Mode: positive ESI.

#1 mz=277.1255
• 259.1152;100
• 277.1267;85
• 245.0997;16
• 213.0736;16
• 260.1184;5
Composition C10H22NaO7+; not identified further. This ion alone may not settle the call. It comes off at 1.0 min.
Assigned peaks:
- 277.1267 precursor
- 259.1152 C10H20NaO6+
- 245.0997 C9H18NaO6+

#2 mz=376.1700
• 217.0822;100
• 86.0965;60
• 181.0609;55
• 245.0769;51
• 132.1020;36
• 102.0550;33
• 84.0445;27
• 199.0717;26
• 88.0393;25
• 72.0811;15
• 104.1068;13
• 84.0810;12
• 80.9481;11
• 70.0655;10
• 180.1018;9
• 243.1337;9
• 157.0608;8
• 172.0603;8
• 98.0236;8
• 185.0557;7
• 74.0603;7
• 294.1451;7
Likely formula C15H25N3O8 ([M+H]+, ion C15H26N3O8+). Likely class: Polypeptides. It comes off at 1.0 min.
Candidates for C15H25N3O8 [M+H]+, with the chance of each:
- Asp-Glu-Leu, CC(C)CC(NC(=O)C(CCC(=O)O)NC(=O)C(N)CC(=O)O)C(=O)O, p=0.10
- Asp-Glu-Ile, CCC(C)C(NC(=O)C(CCC(=O)O)NC(=O)C(N)CC(=O)O)C(=O)O, p=0.07
- Glu-Asp-Ile, CCC(C)C(NC(=O)C(CC(=O)O)NC(=O)C(N)CCC(=O)O)C(=O)O, p=0.04
- none of these, p=0.79
Assigned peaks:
- 294.1451 C14H20N3O4+
- 245.0769 C9H13N2O6+
- 243.1337 C11H19N2O4+
- 217.0822 C8H13N2O5+
- 199.0717 C8H11N2O4+
- 185.0557 C7H9N2O4+
- 181.0609 C8H9N2O3+
- 180.1018 C10H14NO2+
- 172.0603 C7H10NO4+
- 157.0608 C6H9N2O3+
- 132.1020 C6H14NO2+
- 104.1068 C5H14NO+
- 102.0550 C4H8NO2+
- 98.0236 C4H4NO2+
- 88.0393 C3H6NO2+
- 86.0965 C5H12N+
- 84.0810 C5H10N+
- 84.0445 C4H6NO+
- 74.0603 C3H8NO+
- 72.0811 C4H10N+
- 70.0655 C4H8N+

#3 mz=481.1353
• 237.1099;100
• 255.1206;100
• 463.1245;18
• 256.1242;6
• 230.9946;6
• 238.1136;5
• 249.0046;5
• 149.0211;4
No annotation. It comes off at 1.0 min.

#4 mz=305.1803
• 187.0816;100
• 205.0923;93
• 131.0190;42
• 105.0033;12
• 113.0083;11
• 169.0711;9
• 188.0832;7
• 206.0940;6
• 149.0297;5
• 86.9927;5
No annotation. It comes off at 1.0 min.

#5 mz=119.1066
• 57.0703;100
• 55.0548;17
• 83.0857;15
Likely formula C6H14O2 ([M+H]+, ion C6H15O2+). Likely class: Organooxygen compounds. It comes off at 1.1 min.
Candidates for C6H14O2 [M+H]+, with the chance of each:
- 3,3-dimethylbutane-1,2-diol, CC(C)(C)C(O)CO, p=0.12
- 2-Methyl-2,4-pentanediol, CC(O)CC(C)(C)O, p=0.09
- none of these, p=0.79
Assigned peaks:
- 83.0857 C6H11+
- 57.0703 C4H9+
- 55.0548 C4H7+

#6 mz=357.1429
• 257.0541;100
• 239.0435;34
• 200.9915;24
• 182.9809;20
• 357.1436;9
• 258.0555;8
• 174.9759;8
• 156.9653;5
No confident match or formula. It comes off at 1.1 min.

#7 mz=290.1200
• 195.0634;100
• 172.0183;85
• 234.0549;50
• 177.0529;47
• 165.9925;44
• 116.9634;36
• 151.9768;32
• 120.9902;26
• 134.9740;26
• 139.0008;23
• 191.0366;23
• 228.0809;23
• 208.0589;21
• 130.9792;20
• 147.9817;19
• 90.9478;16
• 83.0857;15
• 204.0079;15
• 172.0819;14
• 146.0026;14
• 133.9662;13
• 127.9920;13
Not annotated. It comes off at 1.1 min.

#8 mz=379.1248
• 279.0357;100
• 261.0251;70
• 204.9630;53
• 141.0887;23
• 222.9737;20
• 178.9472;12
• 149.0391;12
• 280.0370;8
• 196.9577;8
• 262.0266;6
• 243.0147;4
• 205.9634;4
No annotation. It comes off at 1.1 min.

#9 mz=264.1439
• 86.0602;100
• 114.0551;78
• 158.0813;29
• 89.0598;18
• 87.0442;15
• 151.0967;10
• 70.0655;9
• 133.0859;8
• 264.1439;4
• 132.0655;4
Likely formula C11H21NO6 ([M+H]+, ion C11H22NO6+). Likely class: Carboxylic acids and derivatives. It comes off at 1.1 min.
Assigned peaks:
- 264.1439 precursor
- 158.0813 C7H12NO3+
- 151.0967 C6H15O4+
- 132.0655 C5H10NO3+
- 114.0551 C5H8NO2+
- 89.0598 C4H9O2+
- 87.0442 C4H7O2+
- 86.0602 C4H8NO+
- 70.0655 C4H8N+

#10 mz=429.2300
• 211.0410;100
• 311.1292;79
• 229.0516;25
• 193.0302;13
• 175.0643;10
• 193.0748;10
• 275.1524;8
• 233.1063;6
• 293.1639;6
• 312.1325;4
Not annotated. It comes off at 1.1 min.

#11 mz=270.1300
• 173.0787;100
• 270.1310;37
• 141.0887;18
No annotation. It comes off at 1.1 min.

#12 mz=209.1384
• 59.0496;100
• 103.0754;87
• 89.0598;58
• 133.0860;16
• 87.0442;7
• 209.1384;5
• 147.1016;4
Composition C9H21O5+; not identified further. Likely class: Organooxygen compounds. It comes off at 1.2 min.
Assigned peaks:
- 209.1384 precursor
- 147.1016 C7H15O3+
- 103.0754 C5H11O2+
- 89.0598 C4H9O2+
- 87.0442 C4H7O2+
- 59.0496 C3H7O+

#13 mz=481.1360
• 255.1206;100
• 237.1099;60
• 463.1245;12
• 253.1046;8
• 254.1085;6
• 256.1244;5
No confident match or formula. It comes off at 1.2 min.

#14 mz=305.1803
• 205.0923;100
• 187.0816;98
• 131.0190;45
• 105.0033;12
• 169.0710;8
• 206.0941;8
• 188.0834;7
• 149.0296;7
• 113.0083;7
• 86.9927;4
No annotation. It comes off at 1.2 min.

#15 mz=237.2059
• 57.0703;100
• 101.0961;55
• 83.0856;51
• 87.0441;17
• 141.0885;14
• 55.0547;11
Composition C12H29O4+; not identified further. Likely class: Organooxygen compounds. It comes off at 1.2 min.
Assigned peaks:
- 101.0961 C6H13O+
- 87.0441 C4H7O2+
- 83.0856 C6H11+
- 57.0703 C4H9+
- 55.0547 C4H7+

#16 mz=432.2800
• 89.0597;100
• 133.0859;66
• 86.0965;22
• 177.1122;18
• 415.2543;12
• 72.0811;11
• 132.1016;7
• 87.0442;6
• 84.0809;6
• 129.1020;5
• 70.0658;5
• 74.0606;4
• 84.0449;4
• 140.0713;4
Composition C18H42NO10+; not identified further. Likely class: Organooxygen compounds. It comes off at 1.2 min.
Assigned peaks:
- 415.2543 C18H39O10+
- 177.1122 C8H17O4+
- 89.0597 C4H9O2+
- 87.0442 C4H7O2+

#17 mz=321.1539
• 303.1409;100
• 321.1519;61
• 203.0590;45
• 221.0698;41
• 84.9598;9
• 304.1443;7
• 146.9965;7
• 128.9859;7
Not annotated. It comes off at 1.3 min.

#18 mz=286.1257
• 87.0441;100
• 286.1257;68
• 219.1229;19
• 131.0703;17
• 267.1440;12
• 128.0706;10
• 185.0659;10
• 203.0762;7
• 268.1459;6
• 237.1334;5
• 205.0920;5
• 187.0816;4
Likely formula C11H21NO6 ([M+Na]+, ion C11H21NNaO6+). Likely class: Carboxylic acids and derivatives. This ion alone may not settle the call. It comes off at 1.3 min.
Assigned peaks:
- 286.1257 precursor
- 237.1334 C10H21O6+
- 219.1229 C10H19O5+
- 131.0703 C6H11O3+
- 128.0706 C6H10NO2+
- 87.0441 C4H7O2+

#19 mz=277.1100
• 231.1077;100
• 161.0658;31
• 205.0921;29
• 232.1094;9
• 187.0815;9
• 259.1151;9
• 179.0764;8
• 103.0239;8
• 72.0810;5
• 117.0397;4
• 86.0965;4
Not annotated. It comes off at 1.4 min.

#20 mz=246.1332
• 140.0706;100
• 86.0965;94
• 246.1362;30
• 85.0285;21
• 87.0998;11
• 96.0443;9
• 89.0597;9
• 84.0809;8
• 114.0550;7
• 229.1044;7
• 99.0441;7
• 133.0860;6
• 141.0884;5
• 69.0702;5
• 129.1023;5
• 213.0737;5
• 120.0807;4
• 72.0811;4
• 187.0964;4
Composition C11H20NO5+; not identified further. It comes off at 1.5 min.
Assigned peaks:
- 246.1362 precursor
- 187.0964 C9H15O4+
- 140.0706 C7H10NO2+
- 120.0807 C8H10N+
- 114.0550 C5H8NO2+
- 99.0441 C5H7O2+
- 96.0443 C5H6NO+
- 89.0597 C4H9O2+
- 86.0965 C5H12N+
- 85.0285 C4H5O2+
- 84.0809 C5H10N+
- 72.0811 C4H10N+
- 69.0702 C5H9+

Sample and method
Source given for the study: environmental samples
MS platform: Q Exactive
Preparation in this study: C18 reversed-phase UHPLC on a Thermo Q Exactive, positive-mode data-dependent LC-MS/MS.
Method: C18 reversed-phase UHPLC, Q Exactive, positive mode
Project: EMP 500 Metabolomics
